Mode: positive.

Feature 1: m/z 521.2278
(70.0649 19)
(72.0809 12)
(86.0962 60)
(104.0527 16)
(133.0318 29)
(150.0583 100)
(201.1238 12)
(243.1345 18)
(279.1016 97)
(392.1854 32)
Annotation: Likely formula C21H36N4O9S ([M+H]+, ion C21H37N4O9S+). Class: Carboxylic acids and derivatives. (p = 0.98). Eluted at 215 s.
Peaks: 70.0649: C4H8N+; 72.0809: C4H10N+; 86.0962: C5H12N+; 104.0527: C4H10NS+; 133.0318: C5H9O2S+; 150.0583: C5H12NO2S+; 201.1238: C9H17N2O3+; 243.1345: C11H19N2O4+; 392.1854: C16H30N3O6S+

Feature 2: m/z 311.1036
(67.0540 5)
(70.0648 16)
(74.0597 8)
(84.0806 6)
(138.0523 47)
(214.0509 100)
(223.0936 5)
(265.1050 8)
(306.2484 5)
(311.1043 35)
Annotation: Likely formula C12H20N2O4S ([M+Na]+, ion C12H20N2NaO4S+). (p = 0.95). Eluted at 215 s.
Peaks: 67.0540: C5H7+; 70.0648: C4H8N+; 74.0597: C3H8NO+; 84.0806: C5H10N+; 138.0523: C5H9NNaO2+; 214.0509: C7H13NNaO3S+ (C5H7NO lost); 223.0936: C10H16NaO4+ (C2H4N2S lost); 311.1043: C12H20N2NaO4S+ (precursor)
Candidates for C12H20N2O4S [M+Na]+, with the chance of each: CSCCC(NC(C)=O)C(=O)N1CCCC1C(=O)O (in silico): 17%; other: 83%

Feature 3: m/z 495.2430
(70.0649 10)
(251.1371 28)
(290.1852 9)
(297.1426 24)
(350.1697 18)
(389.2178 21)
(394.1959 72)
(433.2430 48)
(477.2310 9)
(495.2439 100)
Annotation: Likely formula C21H36N4O8 ([M+Na]+, ion C21H36N4NaO8+). This ion alone may not settle the call. (p = 0.92). Eluted at 219 s.
Peaks: 70.0649: C4H8N+; 251.1371: C11H20N2NaO3+; 290.1852: C16H24N3O2+; 297.1426: C12H22N2NaO5+; 350.1697: C17H24N3O5+; 394.1959: C19H28N3O6+; 433.2430: C20H34N4NaO5+ (CH2O3 lost); 477.2310: C21H34N4NaO7+ (H2O lost); 495.2439: C21H36N4NaO8+ (precursor)

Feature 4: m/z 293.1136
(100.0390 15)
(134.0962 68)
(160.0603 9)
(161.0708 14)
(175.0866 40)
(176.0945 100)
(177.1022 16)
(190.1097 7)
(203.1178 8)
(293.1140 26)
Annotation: Ion formula probably C14H17N2O5+. (p = 0.66). Eluted at 220 s.
Peaks: 100.0390: C4H6NO2+; 134.0962: C9H12N+; 160.0603: C6H10NO4+; 161.0708: C9H9N2O+; 175.0866: C10H11N2O+; 176.0945: C10H12N2O+•; 177.1022: C10H13N2O+; 203.1178: C12H15N2O+ (C2H2O4 lost); 293.1140: C14H17N2O5+ (precursor)

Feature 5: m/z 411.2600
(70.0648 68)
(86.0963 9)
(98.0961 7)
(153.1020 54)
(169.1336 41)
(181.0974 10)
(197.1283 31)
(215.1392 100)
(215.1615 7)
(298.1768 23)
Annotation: Likely formula C20H34N4O5 ([M+H]+, ion C20H35N4O5+). (p = 0.97). Eluted at 221 s.
Peaks: 70.0648: C4H8N+; 86.0963: C5H12N+; 98.0961: C6H12N+; 153.1020: C8H13N2O+; 169.1336: C9H17N2O+; 181.0974: C9H13N2O2+; 197.1283: C10H17N2O2+; 215.1392: C10H19N2O3+

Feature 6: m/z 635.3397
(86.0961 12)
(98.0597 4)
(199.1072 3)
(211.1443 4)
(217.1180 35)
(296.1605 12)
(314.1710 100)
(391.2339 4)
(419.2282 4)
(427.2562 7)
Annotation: Likely formula C30H46N6O9 ([M+H]+, ion C30H47N6O9+). Class: Polypeptides. (p = 0.94). Eluted at 229 s.
Peaks: 86.0961: C5H12N+; 98.0597: C5H8NO+; 217.1180: C9H17N2O4+; 296.1605: C14H22N3O4+; 314.1710: C14H24N3O5+; 391.2339: C20H31N4O4+
Candidates for C30H46N6O9 [M+H]+, with the chance of each: CC(C)CC(NC(=O)C1CCCN1C(=O)C1CCC(=O)N1)C(=O)N1CCCC1C(=O)N1CCCC1C(=O)NC(C(=O)O)C(C)O (in silico): 13%; CCC(C)C(NC(=O)C1CCCN1C(=O)C1CCC(=O)N1)C(=O)N1CCCC1C(=O)N1CCCC1C(=O)NC(C(=O)O)C(C)O (in silico): 3%; other: 84%

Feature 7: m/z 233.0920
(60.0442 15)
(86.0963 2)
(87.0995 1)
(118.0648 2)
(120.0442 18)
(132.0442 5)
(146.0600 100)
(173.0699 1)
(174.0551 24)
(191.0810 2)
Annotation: Likely formula C12H12N2O3 ([M+H]+, ion C12H13N2O3+). (p = 0.80). Eluted at 231 s.
Peaks: 60.0442: C2H6NO+; 120.0442: C7H6NO+; 132.0442: C8H6NO+; 146.0600: C9H8NO+ (C3H5NO2 lost); 174.0551: C10H8NO2+ (C2H5NO lost)
Candidates, with the chance of each: CC(=O)NC1CC(=O)c2ccccc2NC1=O as [M+H]+ (in silico): 16%; CC(=O)NC(=O)Cc1c[nH]c2ccc(O)cc12 as [M+H]+ (in silico): 5%; 2-acetamido-4-(2-aminophenyl)-4-oxobutanoic acid, CC(=O)NC(CC(=O)c1ccccc1N)C(=O)O as [M+H-H2O]+: 4%; other: 75%

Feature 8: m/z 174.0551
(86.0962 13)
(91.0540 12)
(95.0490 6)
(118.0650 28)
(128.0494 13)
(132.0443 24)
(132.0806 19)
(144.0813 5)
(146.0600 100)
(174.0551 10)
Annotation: Ion formula C10H8NO2+; adduct and structure open. Possibly formed in the source. (p = 1.00). Eluted at 232 s.
Peaks: 91.0540: C7H7+ (C3HNO2 lost); 118.0650: C8H8N+ (C2O2 lost); 128.0494: C9H6N+ (CH2O2 lost); 132.0443: C8H6NO+ (C2H2O lost); 146.0600: C9H8NO+ (CO lost); 174.0551: C10H8NO2+ (precursor)

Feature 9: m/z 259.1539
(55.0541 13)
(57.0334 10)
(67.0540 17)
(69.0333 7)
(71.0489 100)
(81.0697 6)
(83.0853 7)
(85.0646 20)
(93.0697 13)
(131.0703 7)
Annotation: Likely formula C13H22O5 ([M+H]+, ion C13H23O5+). (p = 0.83). Eluted at 234 s.
Peaks: 55.0541: C4H7+; 57.0334: C3H5O+; 67.0540: C5H7+; 69.0333: C4H5O+; 71.0489: C4H7O+; 81.0697: C6H9+; 83.0853: C6H11+; 85.0646: C5H9O+; 93.0697: C7H9+; 131.0703: C6H11O3+

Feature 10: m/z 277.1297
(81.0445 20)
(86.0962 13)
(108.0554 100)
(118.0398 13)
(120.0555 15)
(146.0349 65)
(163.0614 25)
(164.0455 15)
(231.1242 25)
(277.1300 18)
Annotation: Ion formula C13H17N4O3+; adduct and structure open. (p = 0.95). Eluted at 234 s.
Peaks: 81.0445: C4H5N2+; 86.0962: C5H12N+; 108.0554: C5H6N3+; 118.0398: C6H4N3+; 120.0555: C6H6N3+; 146.0349: C7H4N3O+; 163.0614: C7H7N4O+; 164.0455: C7H6N3O2+; 231.1242: C12H15N4O+ (CH2O2 lost); 277.1300: C13H17N4O3+ (precursor)

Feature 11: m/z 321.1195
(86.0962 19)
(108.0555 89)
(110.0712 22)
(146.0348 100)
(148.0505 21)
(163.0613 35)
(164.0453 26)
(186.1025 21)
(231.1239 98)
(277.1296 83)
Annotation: Likely formula C14H16N4O5 ([M+H]+, ion C14H17N4O5+). (p = 0.94). Eluted at 234 s.
Peaks: 86.0962: C5H12N+; 108.0555: C5H6N3+; 110.0712: C5H8N3+; 146.0348: C7H4N3O+; 148.0505: C7H6N3O+; 163.0613: C7H7N4O+; 164.0453: C7H6N3O2+; 186.1025: C11H12N3+; 231.1239: C12H15N4O+ (C2H2O4 lost); 277.1296: C13H17N4O3+ (CO2 lost)

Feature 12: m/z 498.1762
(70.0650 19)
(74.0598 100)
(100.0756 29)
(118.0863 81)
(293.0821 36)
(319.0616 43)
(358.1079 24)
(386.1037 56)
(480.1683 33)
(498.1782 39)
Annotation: Likely formula C26H27NO9 ([M+H]+, ion C26H28NO9+). (p = 0.94). Eluted at 240 s.
Peaks: 70.0650: C4H8N+; 74.0598: C3H8NO+; 100.0756: C5H10NO+; 118.0863: C5H12NO2+; 498.1782: C26H28NO9+ (precursor)

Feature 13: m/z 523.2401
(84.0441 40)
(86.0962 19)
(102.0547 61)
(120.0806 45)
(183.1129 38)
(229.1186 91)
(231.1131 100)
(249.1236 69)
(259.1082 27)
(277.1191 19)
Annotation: Likely formula C24H34N4O9 ([M+H]+, ion C24H35N4O9+). Class: Polypeptides. (p = 1.00). Eluted at 240 s.
Peaks: 84.0441: C4H6NO+; 86.0962: C5H12N+; 102.0547: C4H8NO2+; 120.0806: C8H10N+; 183.1129: C9H15N2O2+; 229.1186: C10H17N2O4+; 231.1131: C13H15N2O2+; 249.1236: C13H17N2O3+; 259.1082: C14H15N2O3+
Candidates for C24H34N4O9 [M+H]+, with the chance of each: CC(C)C(NC(=O)C(CCC(=O)O)NC(=O)C(Cc1ccccc1)NC(=O)C(N)CCC(=O)O)C(=O)O (in silico): 22%; other: 78%

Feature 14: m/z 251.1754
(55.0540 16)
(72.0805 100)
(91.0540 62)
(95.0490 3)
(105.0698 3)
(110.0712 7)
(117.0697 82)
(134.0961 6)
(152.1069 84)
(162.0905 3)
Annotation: Likely formula C14H22N2O2 ([M+H]+, ion C14H23N2O2+). (p = 1.00). Eluted at 240 s.
Peaks: 55.0540: C4H7+; 72.0805: C4H10N+; 91.0540: C7H7+; 117.0697: C9H9+; 134.0961: C9H12N+; 152.1069: C9H14NO+ (C5H9NO lost)

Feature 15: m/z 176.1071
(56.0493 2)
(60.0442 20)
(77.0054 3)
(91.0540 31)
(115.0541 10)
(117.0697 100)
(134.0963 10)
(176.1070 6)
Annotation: Ion formula C11H14NO+; adduct and structure open. (p = 1.00). Eluted at 241 s.
Peaks: 60.0442: C2H6NO+; 91.0540: C7H7+ (C4H7NO lost); 115.0541: C9H7+ (C2H7NO lost); 117.0697: C9H9+ (C2H5NO lost); 134.0963: C9H12N+ (C2H2O lost); 176.1070: C11H14NO+ (precursor)
Candidates for C11H13NO [M+H]+, with the chance of each: 4-benzyl-2-methyl-4,5-dihydro-1,3-oxazole, CC1=NC(Cc2ccccc2)CO1: 13%; other: 87%

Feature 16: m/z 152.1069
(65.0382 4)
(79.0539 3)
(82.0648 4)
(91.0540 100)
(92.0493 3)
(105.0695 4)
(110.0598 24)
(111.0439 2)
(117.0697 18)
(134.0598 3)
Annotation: Ion formula C9H14NO+; adduct and structure open. (p = 1.00). Eluted at 241 s.
Peaks: 91.0540: C7H7+ (C2H7NO lost); 105.0695: C8H9+ (CH5NO lost); 110.0598: C6H8NO+ (C3H6 lost); 117.0697: C9H9+ (H2O + NH3 lost)

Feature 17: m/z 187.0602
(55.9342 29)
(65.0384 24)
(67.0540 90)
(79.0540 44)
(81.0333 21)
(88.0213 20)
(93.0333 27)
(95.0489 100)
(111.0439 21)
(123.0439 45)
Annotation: Precursor ion composition C8H11O5+; no structure assigned. Eluted at 246 s.
Peaks: 65.0384: C5H5+; 67.0540: C5H7+; 79.0540: C6H7+; 81.0333: C5H5O+; 93.0333: C6H5O+ (C2H6O4 lost); 95.0489: C6H7O+ (C2H4O4 lost); 111.0439: C6H7O2+ (C2H4O3 lost); 123.0439: C7H7O2+ (CH2O2 + H2O lost)

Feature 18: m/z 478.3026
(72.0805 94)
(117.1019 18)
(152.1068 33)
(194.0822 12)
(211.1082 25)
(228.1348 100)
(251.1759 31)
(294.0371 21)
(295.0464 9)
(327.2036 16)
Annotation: Likely formula C24H39N5O5 ([M+H]+, ion C24H40N5O5+). Class: Carboxylic acids and derivatives. (p = 0.96). Eluted at 247 s.
Peaks: 72.0805: C4H10N+; 117.1019: C5H13N2O+; 152.1068: C9H14NO+; 211.1082: C10H15N2O3+; 228.1348: C10H18N3O3+; 251.1759: C14H23N2O2+; 327.2036: C17H29NO5+•
Candidates for C24H39N5O5 [M+H]+, with the chance of each: CC(C)C(N)C(=O)NC(CCC(N)=O)C(=O)NC(C(=O)NC(CO)Cc1ccccc1)C(C)C (in silico): 20%; other: 80%

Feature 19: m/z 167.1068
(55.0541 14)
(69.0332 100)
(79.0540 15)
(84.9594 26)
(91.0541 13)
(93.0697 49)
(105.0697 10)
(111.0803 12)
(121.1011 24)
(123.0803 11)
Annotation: Ion formula C10H15O2+; adduct and structure open. Possibly formed in the source. (p = 1.00). Eluted at 249 s.
Peaks: 55.0541: C4H7+; 69.0332: C4H5O+ (C6H10O lost); 79.0540: C6H7+ (C4H8O2 lost); 91.0541: C7H7+ (C3H8O2 lost); 93.0697: C7H9+ (C3H6O2 lost); 105.0697: C8H9+ (C2H6O2 lost); 111.0803: C7H11O+ (C3H4O lost); 121.1011: C9H13+ (CH2O2 lost); 123.0803: C8H11O+ (C2H4O lost)

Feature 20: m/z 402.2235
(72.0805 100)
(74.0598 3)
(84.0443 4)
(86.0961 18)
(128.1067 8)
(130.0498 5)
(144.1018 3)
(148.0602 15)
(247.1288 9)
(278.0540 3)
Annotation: Likely formula C18H31N3O7 ([M+H]+, ion C18H32N3O7+). (p = 0.99). Eluted at 251 s.
Peaks: 72.0805: C4H10N+; 84.0443: C4H6NO+; 86.0961: C5H12N+; 128.1067: C7H14NO+; 130.0498: C5H8NO3+; 148.0602: C5H10NO4+; 247.1288: C10H19N2O5+

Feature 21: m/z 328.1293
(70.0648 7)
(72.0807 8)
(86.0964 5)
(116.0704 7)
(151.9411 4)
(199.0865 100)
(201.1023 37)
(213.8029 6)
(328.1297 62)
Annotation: Ion formula probably C17H18N3O4+. (p = 0.90). Eluted at 258 s.
Peaks: 70.0648: C4H8N+; 72.0807: C4H10N+; 86.0964: C5H12N+; 116.0704: C5H10NO2+; 199.0865: C12H11N2O+; 201.1023: C12H13N2O+; 328.1297: C17H18N3O4+ (precursor)

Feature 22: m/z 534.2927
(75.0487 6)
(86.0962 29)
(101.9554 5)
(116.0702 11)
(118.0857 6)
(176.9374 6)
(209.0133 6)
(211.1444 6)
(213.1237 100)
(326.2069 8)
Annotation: Likely formula C26H39N5O7 ([M+H]+, ion C26H40N5O7+). (p = 0.90). Eluted at 260 s.
Peaks: 86.0962: C5H12N+; 116.0702: C5H10NO2+; 118.0857: C5H12NO2+; 211.1444: C11H19N2O2+; 213.1237: C10H17N2O3+; 326.2069: C16H28N3O4+

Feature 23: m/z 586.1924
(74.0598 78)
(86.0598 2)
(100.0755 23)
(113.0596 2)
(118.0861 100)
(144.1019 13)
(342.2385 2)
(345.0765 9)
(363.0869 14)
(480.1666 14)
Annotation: Likely formula C29H31NO12 ([M+H]+, ion C29H32NO12+). Class: Anthracyclines. (p = 0.95). Eluted at 261 s.
Peaks: 74.0598: C3H8NO+; 100.0755: C5H10NO+; 118.0861: C5H12NO2+; 144.1019: C7H14NO2+; 345.0765: C21H13O5+; 363.0869: C21H15O6+

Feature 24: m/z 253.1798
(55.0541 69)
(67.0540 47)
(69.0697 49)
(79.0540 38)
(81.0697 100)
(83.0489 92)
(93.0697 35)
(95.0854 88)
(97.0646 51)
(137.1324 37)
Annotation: Ion formula C15H25O3+; adduct and structure open. (p = 1.00). Eluted at 261 s.
Peaks: 55.0541: C4H7+; 67.0540: C5H7+; 69.0697: C5H9+; 79.0540: C6H7+; 81.0697: C6H9+; 83.0489: C5H7O+; 93.0697: C7H9+; 95.0854: C7H11+; 97.0646: C6H9O+; 137.1324: C10H17+

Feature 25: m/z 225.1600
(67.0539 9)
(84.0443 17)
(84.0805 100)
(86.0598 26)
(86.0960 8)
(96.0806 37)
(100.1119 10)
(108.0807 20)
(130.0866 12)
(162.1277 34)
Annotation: Ion formula C12H21N2O2+; adduct and structure open. (p = 0.99). Eluted at 264 s.
Peaks: 67.0539: C5H7+; 84.0443: C4H6NO+; 84.0805: C5H10N+; 86.0598: C4H8NO+; 86.0960: C5H12N+; 96.0806: C6H10N+; 100.1119: C6H14N+; 108.0807: C7H10N+; 130.0866: C6H12NO2+ (C6H9N lost); 162.1277: C11H16N+ (CH5NO2 lost)

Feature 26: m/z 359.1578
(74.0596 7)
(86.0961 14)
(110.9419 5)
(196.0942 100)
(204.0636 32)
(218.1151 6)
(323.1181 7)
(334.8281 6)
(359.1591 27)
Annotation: Likely formula C17H24N2O5 ([M+Na]+, ion C17H24N2NaO5+). (p = 0.98). Eluted at 266 s.
Peaks: 74.0596: C3H8NO+; 86.0961: C5H12N+; 196.0942: C8H15NNaO3+; 204.0636: C9H11NNaO3+; 218.1151: C11H17NNaO2+; 359.1591: C17H24N2NaO5+ (precursor)

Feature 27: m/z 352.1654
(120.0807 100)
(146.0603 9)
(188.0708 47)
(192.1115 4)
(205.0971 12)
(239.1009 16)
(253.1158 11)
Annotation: H-phe-trp-oh, NC(Cc1ccccc1)C(=O)NC(Cc1c[nH]c2ccccc12)C(=O)O or a close isomer (C20H21N3O3, [M+H]+). Class: Carboxylic acids and derivatives. (p = 0.97). Eluted at 267 s.
Peaks: 120.0807: C8H10N+; 146.0603: C9H8NO+; 188.0708: C11H10NO2+; 205.0971: C11H13N2O2+
Candidates for C20H21N3O3 [M+H]+, with the chance of each: H-phe-trp-oh, NC(Cc1ccccc1)C(=O)NC(Cc1c[nH]c2ccccc12)C(=O)O: 97%; other: 3%

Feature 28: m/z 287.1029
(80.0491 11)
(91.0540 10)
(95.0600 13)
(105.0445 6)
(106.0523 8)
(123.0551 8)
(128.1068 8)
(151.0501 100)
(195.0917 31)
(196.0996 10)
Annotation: Likely formula C15H14N2O4 ([M+H]+, ion C15H15N2O4+). (p = 0.99). Eluted at 269 s.
Peaks: 80.0491: C5H6N+; 91.0540: C7H7+; 95.0600: C5H7N2+; 105.0445: C6H5N2+; 123.0551: C6H7N2O+; 151.0501: C7H7N2O2+; 195.0917: C13H11N2+ (C2H4O4 lost); 196.0996: C13H12N2+•

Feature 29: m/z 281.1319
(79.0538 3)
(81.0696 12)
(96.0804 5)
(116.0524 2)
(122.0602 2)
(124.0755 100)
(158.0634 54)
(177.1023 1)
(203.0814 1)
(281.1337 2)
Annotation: Ion formula probably C14H21N2O2S+. (p = 0.78). Eluted at 270 s.
Peaks: 81.0696: C6H9+; 96.0804: C6H10N+; 124.0755: C7H10NO+; 158.0634: C7H12NOS+; 281.1337: C14H21N2O2S+ (precursor)

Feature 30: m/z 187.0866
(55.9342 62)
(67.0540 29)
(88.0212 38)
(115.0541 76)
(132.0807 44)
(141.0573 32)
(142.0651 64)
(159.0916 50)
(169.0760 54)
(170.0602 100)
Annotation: Ion formula C11H11N2O+; adduct and structure open. Possibly formed in the source. (p = 0.99). Eluted at 272 s.
Peaks: 67.0540: C5H7+; 115.0541: C9H7+ (C2H4N2O lost); 132.0807: C9H10N+ (C2HNO lost); 141.0573: C10H7N+•; 142.0651: C10H8N+ (CH3NO lost); 159.0916: C10H11N2+ (CO lost); 169.0760: C11H9N2+ (H2O lost); 170.0602: C11H8NO+ (NH3 lost)

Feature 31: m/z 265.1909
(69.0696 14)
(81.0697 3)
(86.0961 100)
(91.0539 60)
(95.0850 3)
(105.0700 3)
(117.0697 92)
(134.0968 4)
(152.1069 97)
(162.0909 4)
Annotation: Ion formula C15H25N2O2+; adduct and structure open. (p = 1.00). Eluted at 276 s.
Peaks: 69.0696: C5H9+; 86.0961: C5H12N+; 91.0539: C7H7+; 117.0697: C9H9+; 134.0968: C9H12N+; 152.1069: C9H14NO+

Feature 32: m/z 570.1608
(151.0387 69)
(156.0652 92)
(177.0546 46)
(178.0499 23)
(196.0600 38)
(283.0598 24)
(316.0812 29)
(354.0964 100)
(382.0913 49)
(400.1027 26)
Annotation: Ion formula C28H28NO12+; adduct and structure open. (p = 0.98). Eluted at 277 s.
Peaks: 151.0387: C8H7O3+; 156.0652: C7H10NO3+; 177.0546: C10H9O3+; 178.0499: C9H8NO3+; 196.0600: C9H10NO4+; 283.0598: C16H11O5+; 316.0812: C16H14NO6+; 354.0964: C19H16NO6+; 382.0913: C20H16NO7+; 400.1027: C20H18NO8+

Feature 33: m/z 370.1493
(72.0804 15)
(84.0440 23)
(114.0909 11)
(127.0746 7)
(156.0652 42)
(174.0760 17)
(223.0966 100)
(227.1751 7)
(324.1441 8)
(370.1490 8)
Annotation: Ion formula C17H24NO8+; adduct and structure open. (p = 0.92). Eluted at 278 s.
Peaks: 72.0804: C4H10N+; 84.0440: C4H6NO+; 114.0909: C6H12NO+; 127.0746: C7H11O2+; 156.0652: C7H10NO3+; 174.0760: C7H12NO4+; 223.0966: C12H15O4+; 324.1441: C16H22NO6+ (CH2O2 lost); 370.1490: C17H24NO8+ (precursor)

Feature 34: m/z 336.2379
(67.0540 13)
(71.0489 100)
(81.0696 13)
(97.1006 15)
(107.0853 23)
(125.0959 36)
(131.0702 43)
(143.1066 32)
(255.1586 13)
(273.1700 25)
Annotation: Ion formula C16H34NO6+; adduct and structure open. (p = 0.96). Eluted at 278 s.
Peaks: 67.0540: C5H7+; 71.0489: C4H7O+; 81.0696: C6H9+; 97.1006: C7H13+; 107.0853: C8H11+; 125.0959: C8H13O+; 131.0702: C6H11O3+; 143.1066: C8H15O2+; 255.1586: C14H23O4+ (C2H11NO2 lost); 273.1700: C14H25O5+ (C2H9NO lost)

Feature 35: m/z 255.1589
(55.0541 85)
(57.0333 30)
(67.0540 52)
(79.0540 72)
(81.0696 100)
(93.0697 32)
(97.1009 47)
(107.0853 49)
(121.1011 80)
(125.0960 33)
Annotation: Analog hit: 2-[(2R,5S)-5-[(2S)-2-hydroxybutyl]oxolan-2-yl]propanoic acid | CCC(O)CC1CCC(C(C)C(=O)O)O1 | [M+H-H2O]+ | delta +56.0262 | +C3H4O. 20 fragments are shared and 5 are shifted. That gives C14H23O4+. Treat the relationship as a lead only. Eluted at 278 s.
Peaks: 55.0541: C4H7+; 57.0333: C3H5O+; 67.0540: C5H7+; 79.0540: C6H7+; 81.0696: C6H9+; 93.0697: C7H9+; 97.1009: C7H13+; 107.0853: C8H11+; 121.1011: C9H13+; 125.0960: C8H13O+

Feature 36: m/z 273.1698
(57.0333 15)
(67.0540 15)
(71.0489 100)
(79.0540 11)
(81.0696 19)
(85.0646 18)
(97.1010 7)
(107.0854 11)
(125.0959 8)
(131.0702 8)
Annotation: Ion formula C14H25O5+; adduct and structure open. (p = 1.00). Eluted at 279 s.
Peaks: 57.0333: C3H5O+; 67.0540: C5H7+; 71.0489: C4H7O+; 79.0540: C6H7+; 81.0696: C6H9+; 85.0646: C5H9O+; 97.1010: C7H13+; 107.0854: C8H11+; 125.0959: C8H13O+; 131.0702: C6H11O3+

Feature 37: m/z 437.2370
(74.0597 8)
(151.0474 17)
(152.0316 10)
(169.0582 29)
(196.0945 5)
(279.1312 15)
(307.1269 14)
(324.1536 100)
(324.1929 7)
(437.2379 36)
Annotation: Likely formula C19H34N4O6 ([M+Na]+, ion C19H34N4NaO6+). This ion alone may not settle the call. (p = 0.93). Eluted at 279 s.
Peaks: 74.0597: C3H8NO+; 151.0474: C5H8N2NaO2+; 152.0316: C5H7NNaO3+; 169.0582: C5H10N2NaO3+; 196.0945: C8H15NNaO3+; 279.1312: C12H20N2NaO4+; 307.1269: C13H20N2NaO5+; 437.2379: C19H34N4NaO6+ (precursor)

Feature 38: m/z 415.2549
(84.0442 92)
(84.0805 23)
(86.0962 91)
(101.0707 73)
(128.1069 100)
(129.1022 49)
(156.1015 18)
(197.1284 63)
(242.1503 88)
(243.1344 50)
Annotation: Likely formula C19H34N4O6 ([M+H]+, ion C19H35N4O6+). (p = 0.99). Eluted at 279 s.
Peaks: 84.0442: C4H6NO+; 84.0805: C5H10N+; 86.0962: C5H12N+; 101.0707: C4H9N2O+; 128.1069: C7H14NO+; 129.1022: C6H13N2O+; 156.1015: C8H14NO2+; 197.1284: C10H17N2O2+; 242.1503: C11H20N3O3+; 243.1344: C11H19N2O4+

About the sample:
Sample origin: Amycolatopsis japonicum
Instrument: Orbitrap ID-X
Preparation in this study: Agar plate cultures sampled spatially; non-targeted LC-MS/MS on Orbitrap ID-X.
Study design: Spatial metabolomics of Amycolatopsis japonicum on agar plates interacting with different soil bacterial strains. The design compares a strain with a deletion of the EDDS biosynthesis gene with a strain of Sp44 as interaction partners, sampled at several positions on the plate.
Run details: setting: agar plate
Dataset: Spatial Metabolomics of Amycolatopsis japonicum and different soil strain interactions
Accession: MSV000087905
